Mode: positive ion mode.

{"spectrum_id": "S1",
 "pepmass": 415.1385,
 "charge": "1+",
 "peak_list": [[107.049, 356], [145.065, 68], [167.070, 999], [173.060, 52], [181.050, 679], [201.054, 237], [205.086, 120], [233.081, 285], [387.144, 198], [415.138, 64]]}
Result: Ion formula C22H23O8+; adduct and structure open. RT 3.6 min.
Assigned peaks: 107.049 = C7H7O+; 145.065 = C10H9O+; 167.070 = C9H11O3+; 173.060 = C11H9O2+; 181.050 = C9H9O4+; 201.054 = C12H9O3+; 205.086 = C12H13O3+; 233.081 = C13H13O4+ (loss of C9H10O4); 387.144 = C21H23O7+ (loss of CO); 415.138 = precursor

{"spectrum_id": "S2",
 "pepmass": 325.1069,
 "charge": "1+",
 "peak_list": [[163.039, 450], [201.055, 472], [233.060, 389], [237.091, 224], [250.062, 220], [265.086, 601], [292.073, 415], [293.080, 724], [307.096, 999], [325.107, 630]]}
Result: Ion formula C19H17O5+; adduct and structure open. RT 3.6 min.
Assigned peaks: 163.039 = C9H7O3+ (loss of C10H10O2); 201.055 = C12H9O3+ (loss of C7H8O2); 233.060 = C16H9O2+ (loss of C3H8O3); 237.091 = C16H13O2+ (loss of C3H4O3); 250.062 = C16H10O3+•; 265.086 = C17H13O3+ (loss of C2H4O2); 292.073 = C18H12O4+•; 293.080 = C18H13O4+ (loss of CH4O); 307.096 = C19H15O4+ (loss of H2O); 325.107 = precursor

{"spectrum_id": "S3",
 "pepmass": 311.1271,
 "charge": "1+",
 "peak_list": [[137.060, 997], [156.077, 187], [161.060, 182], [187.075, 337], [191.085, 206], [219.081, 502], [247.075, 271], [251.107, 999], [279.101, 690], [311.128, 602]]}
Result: Ion formula C19H19O4+; adduct and structure open. RT 3.6 min.
Assigned peaks: 137.060 = C8H9O2+ (loss of C11H10O2); 161.060 = C10H9O2+ (loss of C9H10O2); 187.075 = C12H11O2+ (loss of C7H8O2); 191.085 = C15H11+ (loss of C4H8O4); 219.081 = C16H11O+ (loss of C3H8O3); 247.075 = C17H11O2+ (loss of C2H8O2); 251.107 = C17H15O2+ (loss of C2H4O2); 279.101 = C18H15O3+ (loss of CH4O); 311.128 = precursor

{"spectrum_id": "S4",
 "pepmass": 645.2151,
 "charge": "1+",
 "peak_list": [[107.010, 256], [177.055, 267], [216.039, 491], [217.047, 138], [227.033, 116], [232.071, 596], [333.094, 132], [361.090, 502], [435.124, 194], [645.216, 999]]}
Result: C30H38NaO14+; most likely C30H38O14 as [M+Na]+. No structure assigned. RT 3.6 min.
Assigned peaks: 107.010 = C4H4NaO2+; 177.055 = C10H9O3+; 216.039 = C10H9NaO4+•; 217.047 = C10H10NaO4+; 227.033 = C13H7O4+; 232.071 = C11H13NaO4+•; 333.094 = C15H18NaO7+; 361.090 = C16H18NaO8+; 645.216 = precursor

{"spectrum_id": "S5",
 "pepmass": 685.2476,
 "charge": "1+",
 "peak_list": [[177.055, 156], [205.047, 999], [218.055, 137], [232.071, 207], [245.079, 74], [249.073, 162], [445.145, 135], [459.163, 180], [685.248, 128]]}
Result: C33H42NaO14+; most likely C33H42O14 as [M+Na]+. No structure assigned. RT 3.6 min.
Assigned peaks: 177.055 = C10H9O3+; 205.047 = C9H10NaO4+; 218.055 = C10H11NaO4+•; 232.071 = C11H13NaO4+•; 245.079 = C12H14NaO4+; 249.073 = C11H14NaO5+; 459.163 = C22H28NaO9+; 685.248 = precursor

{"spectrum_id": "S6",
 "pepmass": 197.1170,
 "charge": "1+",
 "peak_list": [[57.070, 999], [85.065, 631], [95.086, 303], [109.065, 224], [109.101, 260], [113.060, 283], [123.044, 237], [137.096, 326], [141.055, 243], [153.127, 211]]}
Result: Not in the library, but it fragments like 2-((1S)-1-Hydroxypentyl)-4-methoxy-2,3-dihydropyran-6-one (CCCCC(O)C1CC(OC)=CC(=O)O1) offset by -18.0106 = -H2O. (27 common, 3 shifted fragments) That gives C11H17O3+. Likely change: water lost: an anhydro form, or an in-source dehydration ion of the same compound. The link is tentative. RT 3.6 min.
Assigned peaks: 57.070 = C4H9+ (loss of C7H8O3); 85.065 = C5H9O+ (loss of C6H8O2); 95.086 = C7H11+ (loss of C4H6O3); 109.065 = C7H9O+ (loss of C4H8O2); 109.101 = C8H13+ (loss of C3H4O3); 113.060 = C6H9O2+ (loss of C5H8O); 123.044 = C7H7O2+ (loss of C4H10O); 137.096 = C9H13O+ (loss of C2H4O2); 141.055 = C7H9O3+ (loss of C4H8); 153.127 = C10H17O+ (loss of CO2)

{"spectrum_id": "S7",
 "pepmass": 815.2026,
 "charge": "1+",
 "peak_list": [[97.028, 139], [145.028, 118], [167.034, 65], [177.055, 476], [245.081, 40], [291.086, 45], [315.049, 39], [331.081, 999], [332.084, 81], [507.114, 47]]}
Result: [M+H]+ of C38H38O20: COc1cc(-c2cc(=O)c3c(O)cc(OC4OC(C(=O)O)C(O)C(O)C4OC4OC(COC(=O)C=Cc5ccc(O)cc5)C(O)C(O)C4O)cc3o2)cc(OC)c1O, or an isomer much like it. RT 3.6 min.
Assigned peaks: 97.028 = C5H5O2+; 145.028 = C9H5O2+; 167.034 = C8H7O4+; 177.055 = C10H9O3+; 245.081 = C14H13O4+; 291.086 = C15H15O6+; 331.081 = C17H15O7+; 507.114 = C23H23O13+

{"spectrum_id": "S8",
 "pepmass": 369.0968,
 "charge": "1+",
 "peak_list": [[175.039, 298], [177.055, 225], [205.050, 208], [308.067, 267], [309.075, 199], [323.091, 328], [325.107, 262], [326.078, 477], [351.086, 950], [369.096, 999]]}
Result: Ion formula C20H17O7+; adduct and structure open. RT 3.6 min.
Assigned peaks: 175.039 = C10H7O3+ (loss of C10H10O4); 177.055 = C10H9O3+ (loss of C10H8O4); 205.050 = C11H9O4+ (loss of C9H8O3); 308.067 = C18H12O5+•; 309.075 = C18H13O5+ (loss of C2H4O2); 323.091 = C19H15O5+ (loss of CH2O2); 325.107 = C19H17O5+ (loss of CO2); 326.078 = C18H14O6+•; 351.086 = C20H15O6+ (loss of H2O); 369.096 = precursor

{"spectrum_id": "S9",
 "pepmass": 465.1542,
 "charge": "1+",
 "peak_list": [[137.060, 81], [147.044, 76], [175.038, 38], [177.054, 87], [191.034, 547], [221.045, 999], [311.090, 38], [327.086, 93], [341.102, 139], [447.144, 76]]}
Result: Formula only (level 4): ion C26H25O8+; adduct uncertain. RT 3.7 min.
Assigned peaks: 137.060 = C8H9O2+; 147.044 = C9H7O2+; 177.054 = C10H9O3+; 191.034 = C10H7O4+; 221.045 = C11H9O5+; 327.086 = C18H15O6+ (loss of C8H10O2); 341.102 = C19H17O6+ (loss of C7H8O2); 447.144 = C26H23O7+ (loss of H2O)

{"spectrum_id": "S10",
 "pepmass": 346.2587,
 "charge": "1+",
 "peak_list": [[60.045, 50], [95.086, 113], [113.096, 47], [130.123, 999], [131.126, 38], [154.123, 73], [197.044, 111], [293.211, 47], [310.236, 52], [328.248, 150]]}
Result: C18H36NO5+; most likely C18H35NO5 as [M+H]+. No structure assigned. RT 3.7 min.
Assigned peaks: 60.045 = C2H6NO+; 95.086 = C7H11+; 113.096 = C7H13O+; 130.123 = C7H16NO+; 154.123 = C9H16NO+ (loss of C9H20O4); 293.211 = C18H29O3+ (loss of 2 H2O + NH3); 328.248 = C18H34NO4+ (loss of H2O)

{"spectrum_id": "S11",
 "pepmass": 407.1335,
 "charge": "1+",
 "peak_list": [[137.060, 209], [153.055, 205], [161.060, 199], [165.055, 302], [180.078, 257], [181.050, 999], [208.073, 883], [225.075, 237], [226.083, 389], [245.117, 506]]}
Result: C20H23O9+; most likely C20H22O9 as [M+H]+. No structure assigned. RT 3.7 min.
Assigned peaks: 137.060 = C8H9O2+; 153.055 = C8H9O3+; 161.060 = C10H9O2+; 165.055 = C9H9O3+; 180.078 = C10H12O3+•; 181.050 = C9H9O4+; 208.073 = C11H12O4+•; 225.075 = C11H13O5+ (loss of C9H10O4); 226.083 = C11H14O5+•; 245.117 = C15H17O3+ (loss of C5H6O6)
Chance of each structure for C20H22O9 [M+H]+: COc1cc(C(=O)C(CO)Oc2c(OC)cc(C=O)cc2OC)cc(OC)c1O (in silico) (0.13); other (0.87)

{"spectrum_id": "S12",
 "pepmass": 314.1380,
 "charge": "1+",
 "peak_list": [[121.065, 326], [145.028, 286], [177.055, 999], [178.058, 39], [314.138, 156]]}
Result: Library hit: feruloyltyramine; C18H19NO4; [M+H]+; COc1cc(C=CC(=O)NCCc2ccc(O)cc2)ccc1O. A positional isomer or stereoisomer could give the same spectrum. RT 3.7 min.
Assigned peaks: 121.065 = C8H9O+ (*CCc1ccc(O)cc1); 145.028 = C9H5O2+ (loss of C9H15NO2); 177.055 = C10H9O3+ feruloyl acylium; 314.138 = precursor

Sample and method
Source given for the study: C57BL/6N
Instrument: Q Exactive
Study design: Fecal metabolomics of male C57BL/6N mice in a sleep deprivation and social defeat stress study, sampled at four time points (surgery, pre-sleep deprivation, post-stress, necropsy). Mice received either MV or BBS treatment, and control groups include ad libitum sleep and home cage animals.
Material: rodent bedding
Method: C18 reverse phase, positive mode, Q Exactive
Latitude and longitude as deposited: 42.06 N, 87.67 W
Extract: methanol-water (1:1)
Time: pre sleep deprivation
Dataset: ONR Primary - Stool
Keywords: sleep, GNPS, ONR, Stool, Metabolomics
Accession: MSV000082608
